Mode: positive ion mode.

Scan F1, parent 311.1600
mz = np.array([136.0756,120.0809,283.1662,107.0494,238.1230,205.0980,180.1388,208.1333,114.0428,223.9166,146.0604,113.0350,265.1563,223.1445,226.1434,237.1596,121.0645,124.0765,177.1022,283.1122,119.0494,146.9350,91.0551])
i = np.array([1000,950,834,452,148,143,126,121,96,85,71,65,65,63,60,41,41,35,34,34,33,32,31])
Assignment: Best ion formula, uncertain: C15H23N2O5+. Confidence 0.70. Retention 2.7 min.
Fragment ions: 107.0494: C7H7O+; 113.0350: C4H5N2O2+ loss of C11H18O3; 120.0809: C8H10N+ loss of C7H13NO5; 121.0645: C8H9O+ loss of C7H14N2O4; 136.0756: C8H10NO+ loss of C7H13NO4; 146.0604: C9H8NO+ loss of C6H15NO4; 180.1388: C11H18NO+ loss of C4H5NO4; 205.0980: C11H13N2O2+ loss of C4H10O3; 208.1333: C12H18NO2+ loss of C3H5NO3; 223.1445: C12H19N2O2+ loss of C3H4O3; 226.1434: C12H20NO3+ loss of C3H3NO2; 237.1596: C13H21N2O2+ loss of C2H2O3; 283.1662: C14H23N2O4+ loss of CO

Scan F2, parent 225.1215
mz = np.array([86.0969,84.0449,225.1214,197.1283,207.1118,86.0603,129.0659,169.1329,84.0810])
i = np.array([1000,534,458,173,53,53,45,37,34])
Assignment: Composition C9H18N2NaO3+; not identified further. This ion alone may not settle the call. Confidence 0.94. Retention 1.9 min.
Fragment ions: 84.0449: C4H6NO+ loss of C5H12NNaO2; 86.0603: C4H8NO+ loss of C5H10NNaO2; 86.0969: C5H12N+ loss of C4H6NNaO3; 129.0659: C5H9N2O2+ loss of C4H9NaO; 225.1214: C9H18N2NaO3+ precursor

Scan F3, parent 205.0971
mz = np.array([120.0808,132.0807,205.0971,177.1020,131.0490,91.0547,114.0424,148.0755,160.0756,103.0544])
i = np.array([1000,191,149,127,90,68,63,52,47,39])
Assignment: Composition C11H13N2O2+; not identified further. Class: Carboxylic acids and derivatives. Confidence 1.00. Retention 1.5 min.
Fragment ions: 91.0547: C7H7+ loss of C4H6N2O2; 120.0808: C8H10N+ loss of C3H3NO2; 131.0490: C9H7O+ loss of C2H6N2O; 132.0807: C9H10N+ loss of C2H3NO2; 148.0755: C9H10NO+ loss of C2H3NO; 160.0756: C10H10NO+ loss of CH3NO; 177.1020: C10H13N2O+ loss of CO; 205.0971: C11H13N2O2+ precursor

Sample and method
Species: Bacillus subtilis
MS platform: Q Exactive HF
Preparation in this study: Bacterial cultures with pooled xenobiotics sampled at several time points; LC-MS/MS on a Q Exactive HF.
Treatment: control (no xenobiotics)
Method: Q Exactive HF
Time: time point 6
Data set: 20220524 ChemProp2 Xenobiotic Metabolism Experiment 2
Keywords: cyproconazole, Asulam, sulfamethoxazole, sulfadimethoxine
